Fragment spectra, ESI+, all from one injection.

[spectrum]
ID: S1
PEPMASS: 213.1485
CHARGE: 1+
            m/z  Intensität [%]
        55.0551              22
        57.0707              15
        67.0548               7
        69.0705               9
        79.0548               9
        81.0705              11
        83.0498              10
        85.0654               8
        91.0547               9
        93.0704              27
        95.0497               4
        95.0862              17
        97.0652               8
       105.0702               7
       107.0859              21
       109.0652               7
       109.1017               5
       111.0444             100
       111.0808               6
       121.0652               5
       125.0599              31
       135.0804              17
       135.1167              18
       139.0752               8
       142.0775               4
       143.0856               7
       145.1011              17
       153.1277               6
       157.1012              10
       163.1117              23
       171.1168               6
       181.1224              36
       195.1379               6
Ion formula C12H21O3+; adduct and structure open. Energy setting: 27.5.
Peak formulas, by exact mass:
- 195.1379 = C12H19O2+ (H2O lost)
- 181.1224 = C11H17O2+ (CH4O lost)
- 163.1117 = C11H15O+ (CH6O2 lost)
- 153.1277 = C10H17O+ (C2H4O2 lost)
- 145.1011 = C11H13+ (CH8O3 lost)
- 143.0856 = C11H11+ (CH10O3 lost)
- 139.0752 = C8H11O2+ (C4H10O lost)
- 135.1167 = C10H15+ (C2H6O3 lost)
- 135.0804 = C9H11O+ (C3H10O2 lost)
- 125.0599 = C7H9O2+ (C5H12O lost)
- 111.0808 = C7H11O+ (C5H10O2 lost)
- 111.0444 = C6H7O2+ (C6H14O lost)
- 109.1017 = C8H13+ (C4H8O3 lost)
- 109.0652 = C7H9O+ (C5H12O2 lost)
- 107.0859 = C8H11+ (C4H10O3 lost)
- 105.0702 = C8H9+ (C4H12O3 lost)
- 97.0652 = C6H9O+ (C6H12O2 lost)
- 95.0862 = C7H11+ (C5H10O3 lost)
- 95.0497 = C6H7O+ (C6H14O2 lost)
- 93.0704 = C7H9+ (C5H12O3 lost)
- 91.0547 = C7H7+ (C5H14O3 lost)
- 85.0654 = C5H9O+ (C7H12O2 lost)
- 83.0498 = C5H7O+ (C7H14O2 lost)
- 81.0705 = C6H9+ (C6H12O3 lost)
- 79.0548 = C6H7+ (C6H14O3 lost)
- 69.0705 = C5H9+ (C7H12O3 lost)
- 67.0548 = C5H7+ (C7H14O3 lost)
- 57.0707 = C4H9+ (C8H12O3 lost)
- 55.0551 = C4H7+ (C8H14O3 lost)

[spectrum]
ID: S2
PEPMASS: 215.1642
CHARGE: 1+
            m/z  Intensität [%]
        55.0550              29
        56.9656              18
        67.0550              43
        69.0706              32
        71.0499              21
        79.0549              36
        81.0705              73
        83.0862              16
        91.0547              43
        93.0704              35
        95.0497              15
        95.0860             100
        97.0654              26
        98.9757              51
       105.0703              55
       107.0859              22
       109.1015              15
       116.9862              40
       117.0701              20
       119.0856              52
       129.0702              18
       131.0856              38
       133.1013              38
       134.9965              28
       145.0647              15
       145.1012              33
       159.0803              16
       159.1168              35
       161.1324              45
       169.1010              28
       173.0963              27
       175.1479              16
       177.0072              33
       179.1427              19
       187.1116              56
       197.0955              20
C12H23O3+; most likely C12H22O3 as [M+H]+. No structure assigned. Energy setting: 27.5.
Peak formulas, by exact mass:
- 179.1427 = C12H19O+ (2 H2O lost)
- 161.1324 = C12H17+ (3 H2O lost)
- 145.1012 = C11H13+ (CH10O3 lost)
- 133.1013 = C10H13+ (C2H10O3 lost)
- 131.0856 = C10H11+ (C2H12O3 lost)
- 119.0856 = C9H11+ (C3H12O3 lost)
- 117.0701 = C9H9+ (C3H14O3 lost)
- 109.1015 = C8H13+ (C4H10O3 lost)
- 107.0859 = C8H11+ (C4H12O3 lost)
- 105.0703 = C8H9+ (C4H14O3 lost)
- 97.0654 = C6H9O+ (C6H14O2 lost)
- 95.0860 = C7H11+ (C5H12O3 lost)
- 95.0497 = C6H7O+ (C6H16O2 lost)
- 93.0704 = C7H9+ (C5H14O3 lost)
- 91.0547 = C7H7+ (C5H16O3 lost)
- 83.0862 = C6H11+ (C6H12O3 lost)
- 81.0705 = C6H9+ (C6H14O3 lost)
- 79.0549 = C6H7+ (C6H16O3 lost)
- 71.0499 = C4H7O+ (C8H16O2 lost)
- 69.0706 = C5H9+ (C7H14O3 lost)
- 67.0550 = C5H7+ (C7H16O3 lost)
- 55.0550 = C4H7+ (C8H16O3 lost)

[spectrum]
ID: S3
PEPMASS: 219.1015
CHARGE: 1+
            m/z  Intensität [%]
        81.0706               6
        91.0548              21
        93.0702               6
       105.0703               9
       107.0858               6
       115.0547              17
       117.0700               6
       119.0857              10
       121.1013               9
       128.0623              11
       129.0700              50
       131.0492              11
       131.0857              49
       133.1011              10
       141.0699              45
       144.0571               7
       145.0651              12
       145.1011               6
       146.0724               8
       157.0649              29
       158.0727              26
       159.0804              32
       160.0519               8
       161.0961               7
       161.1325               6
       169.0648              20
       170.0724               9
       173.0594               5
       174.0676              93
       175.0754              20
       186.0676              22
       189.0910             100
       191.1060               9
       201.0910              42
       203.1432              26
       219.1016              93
Ion formula C13H15O3+; adduct and structure open. Energy setting: 27.5.
Peak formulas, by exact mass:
- 219.1016 = precursor
- 201.0910 = C13H13O2+ (H2O lost)
- 191.1060 = C12H15O2+ (CO lost)
- 189.0910 = C12H13O2+ (CH2O lost)
- 186.0676 = C12H10O2+•
- 175.0754 = C11H11O2+ (C2H4O lost)
- 174.0676 = C11H10O2+•
- 173.0594 = C11H9O2+ (C2H6O lost)
- 169.0648 = C12H9O+ (CH6O2 lost)
- 161.0961 = C11H13O+ (C2H2O2 lost)
- 159.0804 = C11H11O+ (C2H4O2 lost)
- 158.0727 = C11H10O+•
- 157.0649 = C11H9O+ (C2H6O2 lost)
- 145.1011 = C11H13+ (C2H2O3 lost)
- 145.0651 = C10H9O+ (C3H6O2 lost)
- 141.0699 = C11H9+ (C2H6O3 lost)
- 133.1011 = C10H13+ (C3H2O3 lost)
- 131.0857 = C10H11+ (C3H4O3 lost)
- 131.0492 = C9H7O+ (C4H8O2 lost)
- 129.0700 = C10H9+ (C3H6O3 lost)
- 128.0623 = C10H8+•
- 121.1013 = C9H13+ (C4H2O3 lost)
- 119.0857 = C9H11+ (C4H4O3 lost)
- 117.0700 = C9H9+ (C4H6O3 lost)
- 115.0547 = C9H7+ (C4H8O3 lost)
- 107.0858 = C8H11+ (C5H4O3 lost)
- 105.0703 = C8H9+ (C5H6O3 lost)
- 93.0702 = C7H9+ (C6H6O3 lost)
- 91.0548 = C7H7+ (C6H8O3 lost)
- 81.0706 = C6H9+ (C7H6O3 lost)

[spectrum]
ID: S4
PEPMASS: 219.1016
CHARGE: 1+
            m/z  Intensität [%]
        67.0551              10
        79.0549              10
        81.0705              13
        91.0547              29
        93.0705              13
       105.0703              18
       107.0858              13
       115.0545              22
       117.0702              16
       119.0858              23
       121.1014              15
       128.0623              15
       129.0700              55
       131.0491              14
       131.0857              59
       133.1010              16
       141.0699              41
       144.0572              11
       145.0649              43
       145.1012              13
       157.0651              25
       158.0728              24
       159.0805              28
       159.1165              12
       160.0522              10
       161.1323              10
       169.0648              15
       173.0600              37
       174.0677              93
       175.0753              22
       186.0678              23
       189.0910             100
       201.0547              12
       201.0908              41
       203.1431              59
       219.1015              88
Ion formula C13H15O3+; adduct and structure open. Energy setting: 27.5.
Peak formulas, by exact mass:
- 219.1015 = precursor
- 201.0908 = C13H13O2+ (H2O lost)
- 189.0910 = C12H13O2+ (CH2O lost)
- 186.0678 = C12H10O2+•
- 175.0753 = C11H11O2+ (C2H4O lost)
- 174.0677 = C11H10O2+•
- 173.0600 = C11H9O2+ (C2H6O lost)
- 169.0648 = C12H9O+ (CH6O2 lost)
- 159.0805 = C11H11O+ (C2H4O2 lost)
- 158.0728 = C11H10O+•
- 157.0651 = C11H9O+ (C2H6O2 lost)
- 145.1012 = C11H13+ (C2H2O3 lost)
- 145.0649 = C10H9O+ (C3H6O2 lost)
- 144.0572 = C10H8O+•
- 141.0699 = C11H9+ (C2H6O3 lost)
- 133.1010 = C10H13+ (C3H2O3 lost)
- 131.0857 = C10H11+ (C3H4O3 lost)
- 131.0491 = C9H7O+ (C4H8O2 lost)
- 129.0700 = C10H9+ (C3H6O3 lost)
- 128.0623 = C10H8+•
- 121.1014 = C9H13+ (C4H2O3 lost)
- 119.0858 = C9H11+ (C4H4O3 lost)
- 117.0702 = C9H9+ (C4H6O3 lost)
- 115.0545 = C9H7+ (C4H8O3 lost)
- 107.0858 = C8H11+ (C5H4O3 lost)
- 105.0703 = C8H9+ (C5H6O3 lost)
- 93.0705 = C7H9+ (C6H6O3 lost)
- 91.0547 = C7H7+ (C6H8O3 lost)
- 81.0705 = C6H9+ (C7H6O3 lost)
- 79.0549 = C6H7+ (C7H8O3 lost)
- 67.0551 = C5H7+ (C8H8O3 lost)

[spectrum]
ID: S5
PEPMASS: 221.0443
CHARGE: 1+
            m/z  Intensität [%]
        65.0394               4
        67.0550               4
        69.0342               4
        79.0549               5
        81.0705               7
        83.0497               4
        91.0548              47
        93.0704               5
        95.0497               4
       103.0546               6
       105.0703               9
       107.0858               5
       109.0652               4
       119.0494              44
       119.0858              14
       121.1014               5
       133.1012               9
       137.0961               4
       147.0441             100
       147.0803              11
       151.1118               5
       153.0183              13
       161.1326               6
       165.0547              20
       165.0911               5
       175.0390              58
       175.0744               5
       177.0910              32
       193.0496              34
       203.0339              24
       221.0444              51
Ion formula C11H9O5+; adduct and structure open. Energy setting: 27.5.
Peak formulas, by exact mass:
- 221.0444 = precursor
- 203.0339 = C11H7O4+ (H2O lost)
- 193.0496 = C10H9O4+ (CO lost)
- 175.0390 = C10H7O3+ (CH2O2 lost)
- 165.0547 = C9H9O3+ (C2O2 lost)
- 153.0183 = C7H5O4+ (C4H4O lost)
- 147.0441 = C9H7O2+ (C2H2O3 lost)
- 119.0494 = C8H7O+ (C3H2O4 lost)
- 105.0703 = C8H9+ (C3O5 lost)
- 103.0546 = C8H7+ (C3H2O5 lost)
- 91.0548 = C7H7+ (C4H2O5 lost)
- 69.0342 = C4H5O+ (C7H4O4 lost)
- 65.0394 = C5H5+ (C6H4O5 lost)

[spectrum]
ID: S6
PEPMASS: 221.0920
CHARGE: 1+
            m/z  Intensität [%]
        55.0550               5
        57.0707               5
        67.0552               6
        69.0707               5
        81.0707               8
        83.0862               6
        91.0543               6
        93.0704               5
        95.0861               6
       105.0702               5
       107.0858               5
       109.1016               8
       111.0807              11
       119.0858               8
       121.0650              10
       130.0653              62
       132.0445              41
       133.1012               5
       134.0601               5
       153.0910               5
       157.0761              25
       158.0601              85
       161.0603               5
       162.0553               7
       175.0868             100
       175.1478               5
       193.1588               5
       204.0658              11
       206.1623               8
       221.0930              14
C11H13N2O3+; most likely C11H12N2O3 as [M+H]+. No structure assigned. Energy setting: 27.5.
Peak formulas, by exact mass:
- 221.0930 = precursor
- 204.0658 = C11H10NO3+ (NH3 lost)
- 175.0868 = C10H11N2O+ (CH2O2 lost)
- 162.0553 = C9H8NO2+ (C2H5NO lost)
- 161.0603 = C10H9O2+ (CH4N2O lost)
- 158.0601 = C10H8NO+ (CH5NO2 lost)
- 157.0761 = C10H9N2+ (CH2O2 + H2O lost)
- 153.0910 = C9H13O2+ (C2N2O lost)
- 134.0601 = C8H8NO+ (C3H5NO2 lost)
- 133.1012 = C10H13+ (CN2O3 lost)
- 132.0445 = C8H6NO+ (C3H7NO2 lost)
- 130.0653 = C9H8N+ (C2H5NO3 lost)
- 121.0650 = C8H9O+ (C3H4N2O2 lost)
- 119.0858 = C9H11+ (C2H2N2O3 lost)
- 111.0807 = C7H11O+ (C4H2N2O2 lost)
- 109.1016 = C8H13+ (C3N2O3 lost)
- 107.0858 = C8H11+ (C3H2N2O3 lost)
- 105.0702 = C8H9+ (C3H4N2O3 lost)
- 95.0861 = C7H11+ (C4H2N2O3 lost)
- 93.0704 = C7H9+ (C4H4N2O3 lost)
- 91.0543 = C7H7+ (C4H6N2O3 lost)
- 81.0707 = C6H9+ (C5H4N2O3 lost)
- 69.0707 = C5H9+ (C6H4N2O3 lost)
- 67.0552 = C5H7+ (C6H6N2O3 lost)
- 57.0707 = C4H9+ (C7H4N2O3 lost)
- 55.0550 = C4H7+ (C7H6N2O3 lost)
Structure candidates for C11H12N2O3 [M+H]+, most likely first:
- 0.47 Oxindolylalanine, NC(CC1C(=O)Nc2ccccc21)C(=O)O
- 0.07 O=C(O)C1CC2c3ccccc3NOC2N1
- 0.04 O=C(O)C1CC2(O)c3ccccc3NC2N1
- 0.04 O=C(O)C1NC2Nc3ccccc3C2C1O
- 0.38 not listed

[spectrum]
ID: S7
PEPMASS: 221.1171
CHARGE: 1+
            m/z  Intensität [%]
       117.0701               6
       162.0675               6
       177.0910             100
Ion formula C13H17O3+; adduct and structure open. Energy setting: 27.5.
Peak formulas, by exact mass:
- 177.0910 = C11H13O2+ (C2H4O lost)
- 117.0701 = C9H9+ (C4H8O3 lost)
Structure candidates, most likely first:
- 0.17 COc1cc(CCC=O)cc2c1OC(C)C2 as [M+H]+
- 0.06 2-methoxy-6-(oxiran-2-ylmethyl)-4-prop-2-enylphenol, C=CCc1cc(CC2CO2)c(O)c(OC)c1 as [M+H]+
- 0.05 3-(2-hydroxy-3-methoxy-5-prop-2-enylphenyl)propane-1,2-diol, C=CCc1cc(CC(O)CO)c(O)c(OC)c1 as [M+H-H2O]+
- 0.72 not listed

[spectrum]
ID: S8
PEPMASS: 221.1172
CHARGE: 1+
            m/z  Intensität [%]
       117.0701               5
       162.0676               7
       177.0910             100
Ion formula C13H17O3+; adduct and structure open. Energy setting: 27.5.
Peak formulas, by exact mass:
- 177.0910 = C11H13O2+ (C2H4O lost)
- 117.0701 = C9H9+ (C4H8O3 lost)
Structure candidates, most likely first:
- 0.17 COc1cc(CCC=O)cc2c1OC(C)C2 as [M+H]+
- 0.06 2-methoxy-6-(oxiran-2-ylmethyl)-4-prop-2-enylphenol, C=CCc1cc(CC2CO2)c(O)c(OC)c1 as [M+H]+
- 0.05 3-(2-hydroxy-3-methoxy-5-prop-2-enylphenyl)propane-1,2-diol, C=CCc1cc(CC(O)CO)c(O)c(OC)c1 as [M+H-H2O]+
- 0.72 not listed

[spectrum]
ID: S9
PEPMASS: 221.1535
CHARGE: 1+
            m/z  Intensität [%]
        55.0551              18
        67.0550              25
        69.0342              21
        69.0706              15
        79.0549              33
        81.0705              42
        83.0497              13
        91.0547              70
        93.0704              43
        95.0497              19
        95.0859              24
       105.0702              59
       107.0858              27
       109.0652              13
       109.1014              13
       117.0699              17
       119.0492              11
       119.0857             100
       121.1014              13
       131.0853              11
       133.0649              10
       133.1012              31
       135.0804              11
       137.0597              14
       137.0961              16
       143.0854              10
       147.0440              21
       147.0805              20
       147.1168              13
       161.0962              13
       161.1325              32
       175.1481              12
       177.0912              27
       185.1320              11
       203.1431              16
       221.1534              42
Ion formula C14H21O2+; adduct and structure open. Energy setting: 27.5.
Peak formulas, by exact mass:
- 221.1534 = precursor
- 203.1431 = C14H19O+ (H2O lost)
- 185.1320 = C14H17+ (2 H2O lost)
- 177.0912 = C11H13O2+ (C3H8 lost)
- 175.1481 = C13H19+ (CH2O2 lost)
- 161.1325 = C12H17+ (C2H4O2 lost)
- 161.0962 = C11H13O+ (C3H8O lost)
- 147.1168 = C11H15+ (C3H6O2 lost)
- 147.0805 = C10H11O+ (C4H10O lost)
- 143.0854 = C11H11+ (C3H10O2 lost)
- 137.0961 = C9H13O+ (C5H8O lost)
- 137.0597 = C8H9O2+ (C6H12 lost)
- 135.0804 = C9H11O+ (C5H10O lost)
- 133.1012 = C10H13+ (C4H8O2 lost)
- 133.0649 = C9H9O+ (C5H12O lost)
- 131.0853 = C10H11+ (C4H10O2 lost)
- 121.1014 = C9H13+ (C5H8O2 lost)
- 119.0857 = C9H11+ (C5H10O2 lost)
- 119.0492 = C8H7O+ (C6H14O lost)
- 117.0699 = C9H9+ (C5H12O2 lost)
- 109.1014 = C8H13+ (C6H8O2 lost)
- 109.0652 = C7H9O+ (C7H12O lost)
- 107.0858 = C8H11+ (C6H10O2 lost)
- 105.0702 = C8H9+ (C6H12O2 lost)
- 95.0859 = C7H11+ (C7H10O2 lost)
- 95.0497 = C6H7O+ (C8H14O lost)
- 93.0704 = C7H9+ (C7H12O2 lost)
- 91.0547 = C7H7+ (C7H14O2 lost)
- 83.0497 = C5H7O+ (C9H14O lost)
- 81.0705 = C6H9+ (C8H12O2 lost)
- 79.0549 = C6H7+ (C8H14O2 lost)
- 69.0706 = C5H9+ (C9H12O2 lost)
- 69.0342 = C4H5O+ (C10H16O lost)
- 67.0550 = C5H7+ (C9H14O2 lost)
- 55.0551 = C4H7+ (C10H14O2 lost)

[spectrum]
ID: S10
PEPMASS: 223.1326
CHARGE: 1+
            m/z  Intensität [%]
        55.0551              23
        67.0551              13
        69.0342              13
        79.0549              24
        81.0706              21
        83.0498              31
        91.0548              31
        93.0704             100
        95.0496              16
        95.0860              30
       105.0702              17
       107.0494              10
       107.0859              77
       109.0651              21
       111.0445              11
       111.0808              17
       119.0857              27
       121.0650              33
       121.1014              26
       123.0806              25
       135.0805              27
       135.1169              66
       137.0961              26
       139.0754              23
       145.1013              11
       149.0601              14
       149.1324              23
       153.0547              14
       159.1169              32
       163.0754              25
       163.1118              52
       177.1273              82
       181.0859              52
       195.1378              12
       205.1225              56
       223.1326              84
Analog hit: 2-(6-hydroxy-6-methyloctyl)-2H-furan-5-one | CCC(C)(O)CCCCCC1C=CC(=O)O1 | [M+H-H2O]+ | delta +13.9793 | +O -H2. 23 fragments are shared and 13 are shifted. Ion formula C13H19O3+. Probably CH2 oxidized to a carbonyl; the site is not known. The scaffold is a hypothesis. Energy setting: 27.5.
Peak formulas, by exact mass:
- 223.1326 = precursor
- 205.1225 = C13H17O2+ (H2O lost)
- 181.0859 = C10H13O3+ (C3H6 lost)
- 177.1273 = C12H17O+ (CH2O2 lost)
- 163.1118 = C11H15O+ (C2H4O2 lost)
- 163.0754 = C10H11O2+ (C3H8O lost)
- 153.0547 = C8H9O3+ (C5H10 lost)
- 149.1324 = C11H17+ (C2H2O3 lost)
- 149.0601 = C9H9O2+ (C4H10O lost)
- 145.1013 = C11H13+ (C2H6O3 lost)
- 139.0754 = C8H11O2+ (C5H8O lost)
- 137.0961 = C9H13O+ (C4H6O2 lost)
- 135.1169 = C10H15+ (C3H4O3 lost)
- 135.0805 = C9H11O+ (C4H8O2 lost)
- 123.0806 = C8H11O+ (C5H8O2 lost)
- 121.1014 = C9H13+ (C4H6O3 lost)
- 121.0650 = C8H9O+ (C5H10O2 lost)
- 119.0857 = C9H11+ (C4H8O3 lost)
- 111.0808 = C7H11O+ (C6H8O2 lost)
- 109.0651 = C7H9O+ (C6H10O2 lost)
- 107.0859 = C8H11+ (C5H8O3 lost)
- 107.0494 = C7H7O+ (C6H12O2 lost)
- 105.0702 = C8H9+ (C5H10O3 lost)
- 95.0860 = C7H11+ (C6H8O3 lost)
- 95.0496 = C6H7O+ (C7H12O2 lost)
- 93.0704 = C7H9+ (C6H10O3 lost)
- 91.0548 = C7H7+ (C6H12O3 lost)
- 83.0498 = C5H7O+ (C8H12O2 lost)
- 81.0706 = C6H9+ (C7H10O3 lost)
- 79.0549 = C6H7+ (C7H12O3 lost)
- 69.0342 = C4H5O+ (C9H14O2 lost)
- 67.0551 = C5H7+ (C8H12O3 lost)
- 55.0551 = C4H7+ (C9H12O3 lost)

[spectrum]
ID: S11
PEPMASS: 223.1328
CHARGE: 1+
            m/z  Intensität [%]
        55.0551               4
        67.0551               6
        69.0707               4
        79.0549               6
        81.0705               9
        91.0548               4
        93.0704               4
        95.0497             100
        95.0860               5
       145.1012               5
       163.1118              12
Ion formula C13H19O3+; adduct and structure open. Energy setting: 27.5.
Peak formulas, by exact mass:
- 163.1118 = C11H15O+ (C2H4O2 lost)
- 145.1012 = C11H13+ (C2H6O3 lost)
- 95.0860 = C7H11+ (C6H8O3 lost)
- 95.0497 = C6H7O+ (C7H12O2 lost)
- 93.0704 = C7H9+ (C6H10O3 lost)
- 91.0548 = C7H7+ (C6H12O3 lost)
- 81.0705 = C6H9+ (C7H10O3 lost)
- 79.0549 = C6H7+ (C7H12O3 lost)
- 69.0707 = C5H9+ (C8H10O3 lost)
- 67.0551 = C5H7+ (C8H12O3 lost)
- 55.0551 = C4H7+ (C9H12O3 lost)

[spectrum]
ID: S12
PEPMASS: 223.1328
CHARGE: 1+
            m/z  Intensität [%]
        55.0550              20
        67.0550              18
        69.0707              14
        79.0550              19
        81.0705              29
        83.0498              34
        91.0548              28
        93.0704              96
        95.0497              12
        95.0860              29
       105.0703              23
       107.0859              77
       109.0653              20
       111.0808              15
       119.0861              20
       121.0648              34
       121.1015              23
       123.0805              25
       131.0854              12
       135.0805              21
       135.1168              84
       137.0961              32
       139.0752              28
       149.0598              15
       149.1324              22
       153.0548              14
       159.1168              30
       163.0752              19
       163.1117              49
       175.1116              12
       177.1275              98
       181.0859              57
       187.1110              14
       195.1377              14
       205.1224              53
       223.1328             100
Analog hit: 2-(6-hydroxy-6-methyloctyl)-2H-furan-5-one | CCC(C)(O)CCCCCC1C=CC(=O)O1 | [M+H-H2O]+ | delta +13.9793 | +O -H2. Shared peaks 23, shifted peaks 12. Ion formula C13H19O3+. Probably CH2 oxidized to a carbonyl; the site is not known. Treat the relationship as a lead only. Energy setting: 27.5.
Peak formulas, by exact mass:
- 223.1328 = precursor
- 205.1224 = C13H17O2+ (H2O lost)
- 187.1110 = C13H15O+ (2 H2O lost)
- 181.0859 = C10H13O3+ (C3H6 lost)
- 177.1275 = C12H17O+ (CH2O2 lost)
- 163.1117 = C11H15O+ (C2H4O2 lost)
- 163.0752 = C10H11O2+ (C3H8O lost)
- 153.0548 = C8H9O3+ (C5H10 lost)
- 149.1324 = C11H17+ (C2H2O3 lost)
- 149.0598 = C9H9O2+ (C4H10O lost)
- 139.0752 = C8H11O2+ (C5H8O lost)
- 137.0961 = C9H13O+ (C4H6O2 lost)
- 135.1168 = C10H15+ (C3H4O3 lost)
- 135.0805 = C9H11O+ (C4H8O2 lost)
- 131.0854 = C10H11+ (C3H8O3 lost)
- 123.0805 = C8H11O+ (C5H8O2 lost)
- 121.1015 = C9H13+ (C4H6O3 lost)
- 121.0648 = C8H9O+ (C5H10O2 lost)
- 119.0861 = C9H11+ (C4H8O3 lost)
- 111.0808 = C7H11O+ (C6H8O2 lost)
- 109.0653 = C7H9O+ (C6H10O2 lost)
- 107.0859 = C8H11+ (C5H8O3 lost)
- 105.0703 = C8H9+ (C5H10O3 lost)
- 95.0860 = C7H11+ (C6H8O3 lost)
- 95.0497 = C6H7O+ (C7H12O2 lost)
- 93.0704 = C7H9+ (C6H10O3 lost)
- 91.0548 = C7H7+ (C6H12O3 lost)
- 83.0498 = C5H7O+ (C8H12O2 lost)
- 81.0705 = C6H9+ (C7H10O3 lost)
- 79.0550 = C6H7+ (C7H12O3 lost)
- 69.0707 = C5H9+ (C8H10O3 lost)
- 67.0550 = C5H7+ (C8H12O3 lost)
- 55.0550 = C4H7+ (C9H12O3 lost)

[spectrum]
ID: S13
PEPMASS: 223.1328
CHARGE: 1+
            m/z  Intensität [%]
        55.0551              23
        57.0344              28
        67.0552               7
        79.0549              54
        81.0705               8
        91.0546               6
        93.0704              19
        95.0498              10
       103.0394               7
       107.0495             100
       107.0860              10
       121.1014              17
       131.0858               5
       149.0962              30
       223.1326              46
Ion formula C13H19O3+; adduct and structure open. Energy setting: 27.5.
Peak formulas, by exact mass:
- 223.1326 = precursor
- 149.0962 = C10H13O+ (C3H6O2 lost)
- 131.0858 = C10H11+ (C3H8O3 lost)
- 121.1014 = C9H13+ (C4H6O3 lost)
- 107.0860 = C8H11+ (C5H8O3 lost)
- 107.0495 = C7H7O+ (C6H12O2 lost)
- 103.0394 = C4H7O3+ (C9H12 lost)
- 95.0498 = C6H7O+ (C7H12O2 lost)
- 93.0704 = C7H9+ (C6H10O3 lost)
- 91.0546 = C7H7+ (C6H12O3 lost)
- 81.0705 = C6H9+ (C7H10O3 lost)
- 79.0549 = C6H7+ (C7H12O3 lost)
- 67.0552 = C5H7+ (C8H12O3 lost)
- 57.0344 = C3H5O+ (C10H14O2 lost)
- 55.0551 = C4H7+ (C9H12O3 lost)

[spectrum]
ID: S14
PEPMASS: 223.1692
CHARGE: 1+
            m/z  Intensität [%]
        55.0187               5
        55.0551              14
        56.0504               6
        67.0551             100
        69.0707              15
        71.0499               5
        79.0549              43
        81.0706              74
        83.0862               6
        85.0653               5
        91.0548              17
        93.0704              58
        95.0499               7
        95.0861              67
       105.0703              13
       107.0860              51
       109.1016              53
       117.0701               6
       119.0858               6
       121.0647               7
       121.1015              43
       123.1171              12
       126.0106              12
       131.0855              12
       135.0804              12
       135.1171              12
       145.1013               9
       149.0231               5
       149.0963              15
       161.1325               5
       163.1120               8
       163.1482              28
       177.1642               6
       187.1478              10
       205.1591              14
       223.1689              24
Ion formula C14H23O2+; adduct and structure open. Energy setting: 27.5.
Peak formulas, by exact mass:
- 223.1689 = precursor
- 205.1591 = C14H21O+ (H2O lost)
- 187.1478 = C14H19+ (2 H2O lost)
- 177.1642 = C13H21+ (CH2O2 lost)
- 163.1482 = C12H19+ (C2H4O2 lost)
- 163.1120 = C11H15O+ (C3H8O lost)
- 161.1325 = C12H17+ (C2H6O2 lost)
- 149.0963 = C10H13O+ (C4H10O lost)
- 145.1013 = C11H13+ (C3H10O2 lost)
- 135.1171 = C10H15+ (C4H8O2 lost)
- 135.0804 = C9H11O+ (C5H12O lost)
- 123.1171 = C9H15+ (C5H8O2 lost)
- 121.1015 = C9H13+ (C5H10O2 lost)
- 121.0647 = C8H9O+ (C6H14O lost)
- 119.0858 = C9H11+ (C5H12O2 lost)
- 117.0701 = C9H9+ (C5H14O2 lost)
- 109.1016 = C8H13+ (C6H10O2 lost)
- 107.0860 = C8H11+ (C6H12O2 lost)
- 105.0703 = C8H9+ (C6H14O2 lost)
- 95.0861 = C7H11+ (C7H12O2 lost)
- 95.0499 = C6H7O+ (C8H16O lost)
- 93.0704 = C7H9+ (C7H14O2 lost)
- 91.0548 = C7H7+ (C7H16O2 lost)
- 85.0653 = C5H9O+ (C9H14O lost)
- 83.0862 = C6H11+ (C8H12O2 lost)
- 81.0706 = C6H9+ (C8H14O2 lost)
- 79.0549 = C6H7+ (C8H16O2 lost)
- 71.0499 = C4H7O+ (C10H16O lost)
- 69.0707 = C5H9+ (C9H14O2 lost)
- 67.0551 = C5H7+ (C9H16O2 lost)
- 55.0551 = C4H7+ (C10H16O2 lost)
- 55.0187 = C3H3O+ (C11H20O lost)

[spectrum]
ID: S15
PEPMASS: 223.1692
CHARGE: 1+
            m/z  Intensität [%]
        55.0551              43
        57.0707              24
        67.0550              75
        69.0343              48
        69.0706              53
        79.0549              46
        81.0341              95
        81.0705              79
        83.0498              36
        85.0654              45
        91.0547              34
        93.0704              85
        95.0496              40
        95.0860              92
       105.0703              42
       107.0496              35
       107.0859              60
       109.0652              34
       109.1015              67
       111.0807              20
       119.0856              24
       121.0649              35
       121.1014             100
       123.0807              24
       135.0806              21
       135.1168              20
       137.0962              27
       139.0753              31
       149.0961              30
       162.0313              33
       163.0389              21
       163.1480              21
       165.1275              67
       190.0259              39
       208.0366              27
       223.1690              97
C14H23O2+; most likely C14H22O2 as [M+H]+. No structure assigned. Energy setting: 27.5.
Peak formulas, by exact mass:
- 223.1690 = precursor
- 165.1275 = C11H17O+ (C3H6O lost)
- 163.1480 = C12H19+ (C2H4O2 lost)
- 149.0961 = C10H13O+ (C4H10O lost)
- 139.0753 = C8H11O2+ (C6H12 lost)
- 137.0962 = C9H13O+ (C5H10O lost)
- 135.1168 = C10H15+ (C4H8O2 lost)
- 135.0806 = C9H11O+ (C5H12O lost)
- 123.0807 = C8H11O+ (C6H12O lost)
- 121.1014 = C9H13+ (C5H10O2 lost)
- 121.0649 = C8H9O+ (C6H14O lost)
- 119.0856 = C9H11+ (C5H12O2 lost)
- 111.0807 = C7H11O+ (C7H12O lost)
- 109.1015 = C8H13+ (C6H10O2 lost)
- 109.0652 = C7H9O+ (C7H14O lost)
- 107.0859 = C8H11+ (C6H12O2 lost)
- 107.0496 = C7H7O+ (C7H16O lost)
- 105.0703 = C8H9+ (C6H14O2 lost)
- 95.0860 = C7H11+ (C7H12O2 lost)
- 95.0496 = C6H7O+ (C8H16O lost)
- 93.0704 = C7H9+ (C7H14O2 lost)
- 91.0547 = C7H7+ (C7H16O2 lost)
- 85.0654 = C5H9O+ (C9H14O lost)
- 83.0498 = C5H7O+ (C9H16O lost)
- 81.0705 = C6H9+ (C8H14O2 lost)
- 81.0341 = C5H5O+ (C9H18O lost)
- 79.0549 = C6H7+ (C8H16O2 lost)
- 69.0706 = C5H9+ (C9H14O2 lost)
- 69.0343 = C4H5O+ (C10H18O lost)
- 67.0550 = C5H7+ (C9H16O2 lost)
- 57.0707 = C4H9+ (C10H14O2 lost)
- 55.0551 = C4H7+ (C10H16O2 lost)

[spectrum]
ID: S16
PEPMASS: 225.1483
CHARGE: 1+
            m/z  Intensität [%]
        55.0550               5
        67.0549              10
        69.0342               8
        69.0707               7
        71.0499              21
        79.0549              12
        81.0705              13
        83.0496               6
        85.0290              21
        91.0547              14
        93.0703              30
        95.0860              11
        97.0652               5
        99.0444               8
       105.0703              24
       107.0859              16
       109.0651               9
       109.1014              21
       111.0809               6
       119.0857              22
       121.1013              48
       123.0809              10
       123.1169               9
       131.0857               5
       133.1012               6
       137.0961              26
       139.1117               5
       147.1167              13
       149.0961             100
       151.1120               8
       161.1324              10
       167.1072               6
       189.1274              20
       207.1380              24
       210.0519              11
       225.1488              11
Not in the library, but it fragments like FA 18:4;O offset by -68.0626 = -C5H8. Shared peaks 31, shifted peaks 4. Ion C13H21O3+, neutral C13H20O3. The scaffold is a hypothesis. Energy setting: 27.5.
Peak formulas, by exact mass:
- 225.1488 = precursor
- 207.1380 = C13H19O2+ (H2O lost)
- 189.1274 = C13H17O+ (2 H2O lost)
- 161.1324 = C12H17+ (CH2O2 + H2O lost)
- 151.1120 = C10H15O+ (C3H6O2 lost)
- 149.0961 = C10H13O+ (C3H8O2 lost)
- 147.1167 = C11H15+ (C2H6O3 lost)
- 137.0961 = C9H13O+ (C4H8O2 lost)
- 133.1012 = C10H13+ (C3H8O3 lost)
- 131.0857 = C10H11+ (C3H10O3 lost)
- 123.1169 = C9H15+ (C4H6O3 lost)
- 123.0809 = C8H11O+ (C5H10O2 lost)
- 121.1013 = C9H13+ (C4H8O3 lost)
- 119.0857 = C9H11+ (C4H10O3 lost)
- 111.0809 = C7H11O+ (C6H10O2 lost)
- 109.1014 = C8H13+ (C5H8O3 lost)
- 109.0651 = C7H9O+ (C6H12O2 lost)
- 107.0859 = C8H11+ (C5H10O3 lost)
- 105.0703 = C8H9+ (C5H12O3 lost)
- 97.0652 = C6H9O+ (C7H12O2 lost)
- 95.0860 = C7H11+ (C6H10O3 lost)
- 93.0703 = C7H9+ (C6H12O3 lost)
- 91.0547 = C7H7+ (C6H14O3 lost)
- 83.0496 = C5H7O+ (C8H14O2 lost)
- 81.0705 = C6H9+ (C7H12O3 lost)
- 79.0549 = C6H7+ (C7H14O3 lost)
- 71.0499 = C4H7O+ (C9H14O2 lost)
- 69.0707 = C5H9+ (C8H12O3 lost)
- 69.0342 = C4H5O+ (C9H16O2 lost)
- 67.0549 = C5H7+ (C8H14O3 lost)
- 55.0550 = C4H7+ (C9H14O3 lost)

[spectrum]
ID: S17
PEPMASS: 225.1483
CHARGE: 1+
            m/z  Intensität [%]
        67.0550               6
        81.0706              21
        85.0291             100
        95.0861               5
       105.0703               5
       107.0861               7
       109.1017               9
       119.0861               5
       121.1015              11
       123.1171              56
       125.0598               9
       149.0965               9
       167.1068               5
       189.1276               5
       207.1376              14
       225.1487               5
C13H21O3+; most likely C13H20O3 as [M+H]+. No structure assigned. Energy setting: 27.5.
Peak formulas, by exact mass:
- 225.1487 = precursor
- 207.1376 = C13H19O2+ (H2O lost)
- 189.1276 = C13H17O+ (2 H2O lost)
- 167.1068 = C10H15O2+ (C3H6O lost)
- 149.0965 = C10H13O+ (C3H8O2 lost)
- 125.0598 = C7H9O2+ (C6H12O lost)
- 123.1171 = C9H15+ (C4H6O3 lost)
- 121.1015 = C9H13+ (C4H8O3 lost)
- 119.0861 = C9H11+ (C4H10O3 lost)
- 109.1017 = C8H13+ (C5H8O3 lost)
- 107.0861 = C8H11+ (C5H10O3 lost)
- 105.0703 = C8H9+ (C5H12O3 lost)
- 95.0861 = C7H11+ (C6H10O3 lost)
- 85.0291 = C4H5O2+ (C9H16O lost)
- 81.0706 = C6H9+ (C7H12O3 lost)
- 67.0550 = C5H7+ (C8H14O3 lost)

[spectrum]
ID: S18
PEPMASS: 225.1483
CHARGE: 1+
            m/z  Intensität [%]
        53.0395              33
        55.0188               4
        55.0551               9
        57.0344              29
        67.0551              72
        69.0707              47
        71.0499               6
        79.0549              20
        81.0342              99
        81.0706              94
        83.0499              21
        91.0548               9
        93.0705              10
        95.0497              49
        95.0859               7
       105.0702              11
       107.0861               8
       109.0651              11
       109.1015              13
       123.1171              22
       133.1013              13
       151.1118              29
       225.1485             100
Ion formula C13H21O3+; adduct and structure open. Energy setting: 27.5.
Peak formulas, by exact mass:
- 225.1485 = precursor
- 151.1118 = C10H15O+ (C3H6O2 lost)
- 133.1013 = C10H13+ (C3H8O3 lost)
- 123.1171 = C9H15+ (C4H6O3 lost)
- 109.1015 = C8H13+ (C5H8O3 lost)
- 109.0651 = C7H9O+ (C6H12O2 lost)
- 107.0861 = C8H11+ (C5H10O3 lost)
- 105.0702 = C8H9+ (C5H12O3 lost)
- 95.0859 = C7H11+ (C6H10O3 lost)
- 95.0497 = C6H7O+ (C7H14O2 lost)
- 93.0705 = C7H9+ (C6H12O3 lost)
- 91.0548 = C7H7+ (C6H14O3 lost)
- 83.0499 = C5H7O+ (C8H14O2 lost)
- 81.0706 = C6H9+ (C7H12O3 lost)
- 81.0342 = C5H5O+ (C8H16O2 lost)
- 79.0549 = C6H7+ (C7H14O3 lost)
- 71.0499 = C4H7O+ (C9H14O2 lost)
- 69.0707 = C5H9+ (C8H12O3 lost)
- 67.0551 = C5H7+ (C8H14O3 lost)
- 57.0344 = C3H5O+ (C10H16O2 lost)
- 55.0551 = C4H7+ (C9H14O3 lost)
- 55.0188 = C3H3O+ (C10H18O2 lost)
- 53.0395 = C4H5+ (C9H16O3 lost)

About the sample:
Study organism: Triadica sebifera
MS platform: Q Exactive
Title: Reference metabolome of Triadica sebifera, several tissues, redundant spectra removed
